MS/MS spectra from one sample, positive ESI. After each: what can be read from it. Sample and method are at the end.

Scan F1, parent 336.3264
[95.0854 (17.9) [C7H11+] 97.1010 (13.0) [C7H13+] 100.0757 (4.3) [C5H10NO+] 109.1013 (16.7) [C8H13+] 111.1168 (7.8) [C8H15+] 114.0914 (8.5) [C6H12NO+] 121.1013 (9.4) [C9H13+] 123.1170 (12.3) [C9H15+] 128.1072 (7.9) [C7H14NO+] 133.1016 (4.9) [C10H13+] 135.1171 (11.0) [C10H15+] 137.1328 (7.7) [C10H17+] 139.1121 (4.3) [C9H15O+] 142.1228 (7.5) [C8H16NO+] 147.1171 (5.5) [C11H15+] 149.1329 (7.6) [C11H17+] 151.1484 (5.7) [C11H19+] 156.1387 (5.7) [C9H18NO+] 161.1329 (6.3) [C12H17+] 163.1484 (6.5) [C12H19+] 170.1540 (6.2) [C10H20NO+] 175.1484 (5.9) [C13H19+] 177.1645 (3.9) 184.1699 (5.6) [C11H22NO+] 189.1641 (4.5) 191.1798 (4.4) [C14H23+] 198.1859 (4.6) [C12H24NO+] 205.1957 (5.2) [C15H25+] 212.2015 (5.6) [C13H26NO+] 219.2111 (4.2) [C16H27+] 226.2171 (4.7) [C14H28NO+] 240.2327 (6.6) [C15H30NO+ (C7H12 lost)] 254.2480 (4.5) [C16H32NO+ (C6H10 lost)] 301.2897 (52.1) [C22H37+ (H2O + NH3 lost)] 319.3000 (100.0) [C22H39O+ (NH3 lost)] 336.3267 (82.7) [precursor]]
Call: Ion formula C22H42NO+; adduct and structure open. Estimated probability 0.98. Eluted at 721 s.

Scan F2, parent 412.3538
[104.0706 (11.8) [C4H10NO2+] 128.0820 (5.7) [C5H10N3O+] 146.0927 (100.0) [C5H12N3O2+] 284.2951 (3.1) 412.3540 (80.7) [precursor]]
Call: Ion C23H46N3O3+, likely [M+H]+ of C23H45N3O3; structure open. Estimated probability 0.97. Eluted at 721 s.
Structure candidates for C23H45N3O3 [M+H]+, most likely first: CCCCCCCCCCCCCCCCCC(=O)NC(=N)N(C)CC(=O)OC (in silico), p=0.13; CCCCCCCCCCCCCCCCCC(=O)N(CCCC(=O)O)C(=N)N (in silico), p=0.03; none of these, p=0.84

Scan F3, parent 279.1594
[149.0237 (100.0) [C8H5O3+] 279.1561 (8.0)]
Call: Ion C16H23O4+, likely [M+H]+ of C16H22O4; structure open. Likely class: Benzene and substituted derivatives. Estimated probability 0.90. Eluted at 758 s.
Structure candidates for C16H22O4 [M+H]+, most likely first: Dibutyl phthalate, CCCCOC(=O)c1ccccc1C(=O)OCCCC, p=0.30; Diisobutyl phthalate, CC(C)COC(=O)c1ccccc1C(=O)OCC(C)C, p=0.08; Octyl hydrogen phthalate, CCCCCCCCOC(=O)c1ccccc1C(=O)O, p=0.06; Butyl isobutyl phthalate, CCCCOC(=O)c1ccccc1C(=O)OCC(C)C, p=0.03; none of these, p=0.53

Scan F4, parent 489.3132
[321.1258 (19.8) [C17H22O4P+] 377.1882 (100.0) [C21H30O4P+] 433.2509 (25.8) [C25H38O4P+ (C4H8 lost)]]
Call: Ion C29H46O4P+, likely [M+H]+ of C29H45O4P; structure open. Estimated probability 0.92. Eluted at 760 s.
Structure candidates for C29H45O4P [M+H]+, most likely first: bis(2,4-ditert-butylphenyl) methyl phosphate, COP(=O)(Oc1ccc(C(C)(C)C)cc1C(C)(C)C)Oc1ccc(C(C)(C)C)cc1C(C)(C)C, p=0.37; none of these, p=0.63

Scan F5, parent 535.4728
[93.0698 (5.9) [C7H9+] 95.0854 (31.0) [C7H11+] 97.0647 (1.2) 97.1011 (17.2) [C7H13+] 99.0805 (1.1) 107.0856 (5.6) [C8H11+] 109.1013 (31.8) [C8H13+] 111.0805 (2.5) [C7H11O+] 111.1169 (9.1) [C8H15+] 121.1013 (23.8) [C9H13+] 123.1171 (14.4) [C9H15+] 125.0963 (1.1) 125.1326 (1.5) [C9H17+] 135.1171 (19.9) [C10H15+] 137.1328 (4.9) [C10H17+] 139.1120 (1.9) [C9H15O+] 149.1328 (6.6) [C11H17+] 151.1486 (1.7) [C11H19+] 153.1278 (1.7) [C10H17O+] 165.1643 (1.2) 179.1801 (1.1) 191.1797 (12.5) [C14H23+] 209.1905 (22.2) [C14H25O+] 235.2426 (2.2) [C17H31+] 253.2531 (9.4) [C17H33O+] 535.4733 (100.0) [precursor]]
Call: Ion formula C34H63O4+; adduct and structure open. Likely class: Glycerolipids. Estimated probability 0.95. Eluted at 807 s.

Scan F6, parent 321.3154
[93.0698 (0.9) [C7H9+] 95.0855 (8.6) [C7H11+] 97.0647 (1.5) [C6H9O+] 97.1011 (10.7) [C7H13+] 107.0856 (1.2) [C8H11+] 109.1013 (8.4) [C8H13+] 111.0805 (1.8) [C7H11O+] 111.1169 (7.7) [C8H15+] 113.0963 (0.7) [C7H13O+] 121.1014 (4.2) [C9H13+] 123.1171 (5.1) [C9H15+] 125.0964 (1.3) [C8H13O+] 125.1327 (2.4) [C9H17+] 135.1171 (5.9) [C10H15+] 137.1328 (3.1) [C10H17+] 139.1118 (1.0) [C9H15O+] 149.1328 (4.3) [C11H17+] 151.1485 (1.8) [C11H19+] 153.1278 (0.6) [C10H17O+] 163.1485 (2.3) [C12H19+] 165.1639 (0.9) [C12H21+] 177.1641 (1.6) [C13H21+] 191.1800 (1.3) [C14H23+] 193.1959 (0.8) [C14H25+] 205.1960 (0.8) [C15H25+] 207.2111 (0.8) [C15H27+] 219.2110 (1.4) [C16H27+] 221.2271 (1.0) [C16H29+] 233.2269 (1.3) [C17H29+ (C5H12O lost)] 247.2429 (1.0) [C18H31+ (C4H10O lost)] 303.3053 (20.1) [C22H39+ (H2O lost)] 321.3159 (100.0) [precursor]]
Call: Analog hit: Lactobacillic acid | CCCCCCC1CC1CCCCCCCCCC(=O)O | [M+H-H2O]+ | delta +42.0470 | +C3H6. Ion formula C22H41O+. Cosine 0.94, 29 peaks. Eluted at 829 s.

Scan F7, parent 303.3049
[93.0698 (2.1) [C7H9+] 95.0854 (5.3) [C7H11+] 97.1011 (1.4) [C7H13+] 107.0856 (3.7) [C8H11+] 109.1013 (4.3) [C8H13+] 111.1170 (0.9) [C8H15+] 121.1014 (9.7) [C9H13+] 123.1170 (2.8) [C9H15+] 135.1171 (14.7) [C10H15+] 137.1328 (1.7) [C10H17+] 149.1328 (12.5) [C11H17+] 151.1485 (1.2) [C11H19+] 163.1484 (7.3) [C12H19+] 165.1642 (0.8) [C12H21+] 177.1642 (4.8) [C13H21+] 179.1797 (0.6) 191.1797 (3.5) [C14H23+] 193.1953 (0.9) [C14H25+] 205.1955 (2.7) [C15H25+ (C7H14 lost)] 207.2108 (1.1) [C15H27+ (C7H12 lost)] 219.2113 (2.6) [C16H27+ (C6H12 lost)] 221.2269 (1.5) [C16H29+ (C6H10 lost)] 233.2269 (2.9) [C17H29+ (C5H10 lost)] 235.2425 (0.6) [C17H31+ (C5H8 lost)] 247.2427 (2.6) [C18H31+ (C4H8 lost)] 261.2584 (1.2) [C19H33+ (C3H6 lost)] 303.3052 (100.0) [precursor]]
Call: Ion formula C22H39+; adduct and structure open. Possibly formed in the source. Estimated probability 1.00. Eluted at 831 s.

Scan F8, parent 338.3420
[95.0855 (13.8) [C7H11+] 97.0647 (5.6) [C6H9O+] 97.1011 (23.2) [C7H13+] 100.0756 (8.3) [C5H10NO+] 107.0856 (5.0) [C8H11+] 109.1013 (13.7) [C8H13+] 111.0807 (7.9) [C7H11O+] 111.1170 (15.0) [C8H15+] 114.0915 (16.0) [C6H12NO+] 121.1014 (12.2) [C9H13+] 123.1171 (9.5) [C9H15+] 125.0963 (7.6) [C8H13O+] 125.1327 (5.8) [C9H17+] 128.1073 (13.8) [C7H14NO+] 135.1171 (16.7) [C10H15+] 137.1328 (4.7) [C10H17+] 139.1120 (8.4) [C9H15O+] 142.1229 (10.1) [C8H16NO+] 149.1327 (17.2) [C11H17+] 153.1277 (7.5) [C10H17O+] 156.1385 (7.4) [C9H18NO+] 163.1485 (9.8) [C12H19+] 167.1434 (4.5) [C11H19O+] 170.1543 (6.0) [C10H20NO+] 177.1642 (6.8) [C13H21+] 184.1701 (6.4) [C11H22NO+] 191.1797 (4.7) 198.1857 (5.7) [C12H24NO+] 212.2012 (5.3) [C13H26NO+] 226.2171 (4.4) [C14H28NO+] 240.2325 (4.3) [C15H30NO+ (C7H14 lost)] 254.2484 (4.1) [C16H32NO+ (C6H12 lost)] 268.2639 (4.1) [C17H34NO+ (C5H10 lost)] 303.3052 (34.5) [C22H39+ (H2O + NH3 lost)] 321.3159 (30.2) [C22H41O+ (NH3 lost)] 338.3423 (100.0) [precursor]]
Call: Ion C22H44NO+, likely [M+H]+ of C22H43NO; structure open. Likely class: Fatty Acyls. Estimated probability 0.97. Eluted at 865 s.

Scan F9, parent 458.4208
[156.1387 (12.8) [C9H18NO+] 174.1493 (100.0) [C9H20NO2+] 325.3108 (52.8) [C21H41O2+] 440.4109 (5.6) [C27H54NO3+ (H2O lost)] 458.4213 (91.4) [precursor]]
Call: Ion C27H56NO4+, likely [M+H]+ of C27H55NO4; structure open. Likely class: Fatty Acyls. Estimated probability 0.94. Eluted at 907 s.
Structure candidates for C27H55NO4 [M+H]+, most likely first: CCCCCCCCCCCCCCCCCC(=O)OC(C)CN(CC(C)O)CC(C)O (in silico), p=0.10; none of these, p=0.90

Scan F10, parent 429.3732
[149.0964 (6.5) [C10H13O+] 163.1123 (19.6) [C11H15O+] 165.0914 (100.0) [C10H13O2+] 175.1122 (5.4) [C12H15O+] 177.0914 (8.5) [C11H13O2+] 191.1071 (10.9) [C12H15O2+] 201.1278 (3.4) 205.1227 (14.7) [C13H17O2+] 219.1386 (11.9) [C14H19O2+] 233.1541 (6.8) [C15H21O2+] 247.1697 (4.2) [C16H23O2+] 261.1856 (3.6) 275.2013 (4.4) [C18H27O2+] 289.2170 (4.7) [C19H29O2+] 303.2326 (5.0) [C20H31O2+] 317.2482 (3.2) 401.3424 (5.9) [C27H45O2+ (C2H4 lost)] 411.3632 (4.4) [C29H47O+ (H2O lost)] 429.3736 (56.2) [precursor]]
Call: Ion formula C29H49O2+; adduct and structure open. Likely class: Prenol lipids. Estimated probability 0.98. Eluted at 944 s.

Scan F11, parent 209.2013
[100.1121 (10.2) [C6H14N+] 124.1122 (0.6) [C8H14N+ (C5H11N lost)] 139.1234 (3.7) [C8H15N2+ (C5H10 lost)] 152.1438 (0.9) [C10H18N+ (C3H7N lost)] 153.1389 (1.5) [C9H17N2+ (C4H8 lost)] 166.1594 (0.7) [C11H20N+ (C2H5N lost)] 182.1908 (7.0) [C12H24N+ (HCN lost)] 209.2016 (100.0) [precursor]]
Call: Ion C13H25N2+, likely [M+H]+ of C13H24N2; structure open. Estimated probability 0.82. Eluted at 1017 s.

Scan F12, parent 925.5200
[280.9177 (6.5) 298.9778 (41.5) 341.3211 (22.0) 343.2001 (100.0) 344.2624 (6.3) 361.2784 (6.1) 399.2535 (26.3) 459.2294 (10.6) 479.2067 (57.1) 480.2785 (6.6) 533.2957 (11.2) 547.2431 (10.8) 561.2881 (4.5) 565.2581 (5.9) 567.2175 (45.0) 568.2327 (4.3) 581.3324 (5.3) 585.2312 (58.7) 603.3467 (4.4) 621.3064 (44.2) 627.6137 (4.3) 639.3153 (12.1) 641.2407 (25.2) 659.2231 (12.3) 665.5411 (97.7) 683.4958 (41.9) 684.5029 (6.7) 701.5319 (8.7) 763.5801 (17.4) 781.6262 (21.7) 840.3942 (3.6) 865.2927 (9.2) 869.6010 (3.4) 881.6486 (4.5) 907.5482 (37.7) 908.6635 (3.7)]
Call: Unassigned. Eluted at 1019 s.

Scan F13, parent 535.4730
[93.0697 (5.4) [C7H9+] 95.0854 (32.8) [C7H11+] 97.1010 (15.9) [C7H13+] 107.0855 (5.9) [C8H11+] 109.1013 (36.5) [C8H13+] 111.0805 (2.8) [C7H11O+] 111.1169 (9.0) [C8H15+] 121.1013 (24.2) [C9H13+] 123.1170 (14.3) [C9H15+] 125.1326 (2.2) [C9H17+] 135.1171 (19.9) [C10H15+] 137.1327 (4.2) [C10H17+] 139.1120 (1.6) [C9H15O+] 149.1328 (7.5) [C11H17+] 151.1487 (1.4) 153.1276 (1.1) 165.1631 (1.1) 191.1798 (12.6) [C14H23+] 209.1904 (21.1) [C14H25O+] 235.2433 (3.1) [C17H31+] 253.2533 (8.7) [C17H33O+] 535.4732 (100.0) [precursor]]
Call: Ion formula C34H63O4+; adduct and structure open. Likely class: Glycerolipids. Estimated probability 0.95. Eluted at 1076 s.

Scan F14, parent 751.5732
[146.9823 (12.9) [C2H5NaO4P+] 528.5158 (3.0) 568.5076 (100.0) 569.5109 (5.8) 692.5011 (29.9) [C38H72NNaO6P+ (C3H9N lost)]]
Call: [M+Na]+ of SM 36:2;O2, C41H81N2O6P. Estimated probability 0.99. Eluted at 1106 s.

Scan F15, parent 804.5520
[146.9821 (38.5) [C2H5NaO4P+] 313.2743 (7.3) [C19H37O3+] 489.2390 (4.7) [C25H39NaO6P+] 599.5051 (15.4) [C39H67O4+] 621.4861 (100.0) 745.4792 (17.2) [C41H71NaO8P+ (C3H9N lost)] 804.5540 (4.4) [precursor]]
Call: Ion C44H80NNaO8P+, likely [M+Na]+ of C44H80NO8P; structure open. Likely class: Glycerophospholipids. Estimated probability 0.95. Eluted at 1111 s.

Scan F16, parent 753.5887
[146.9820 (11.6) [C2H5NaO4P+] 570.5225 (100.0) [C36H69NNaO2+] 694.5160 (41.8) [C38H74NNaO6P+ (C3H9N lost)] 753.5896 (3.5) [precursor]]
Call: [M+Na]+ of SM 36:1;O2, C41H83N2O6P. Estimated probability 0.98. Eluted at 1211 s.

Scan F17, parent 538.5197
[254.2482 (9.7) [C16H32NO+] 272.2589 (3.0) 282.2795 (100.0) [C18H36NO+] 283.2634 (4.5) [C18H35O2+] 300.2901 (28.1) [C18H38NO2+] 310.3109 (10.6) [C20H40NO+]]
Call: Ion C34H68NO3+, likely [M+H]+ of C34H67NO3; structure open. Likely class: Fatty Acyls. Estimated probability 0.98. Eluted at 1330 s.
Structure candidates for C34H67NO3 [M+H]+, most likely first: 2-(hexadecanoylamino)ethyl hexadecanoate, CCCCCCCCCCCCCCCC(=O)NCCOC(=O)CCCCCCCCCCCCCCC, p=0.25; N-hexadecanoyl-N-(2-hydroxyethyl)hexadecanamide, CCCCCCCCCCCCCCCC(=O)N(CCO)C(=O)CCCCCCCCCCCCCCC, p=0.06; none of these, p=0.69

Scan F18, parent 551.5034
[95.0855 (31.0) [C7H11+] 97.1011 (10.6) [C7H13+] 109.1013 (23.2) [C8H13+] 111.1169 (5.2) [C8H15+] 123.1171 (14.8) [C9H15+] 125.1326 (1.9) [C9H17+] 137.1328 (7.5) [C10H17+] 151.1484 (3.1) [C11H19+] 165.1639 (1.6) [C12H21+] 211.2062 (4.5) [C14H27O+] 221.2268 (3.4) [C16H29+] 239.2374 (17.9) [C16H31O+] 267.2683 (1.8) [C18H35O+] 551.5045 (100.0) [precursor]]
Call: Ion formula C35H67O4+; adduct and structure open. Likely class: Glycerolipids. Estimated probability 1.00. Eluted at 1382 s.

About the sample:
MS platform: LTQ Velos ETD
Sample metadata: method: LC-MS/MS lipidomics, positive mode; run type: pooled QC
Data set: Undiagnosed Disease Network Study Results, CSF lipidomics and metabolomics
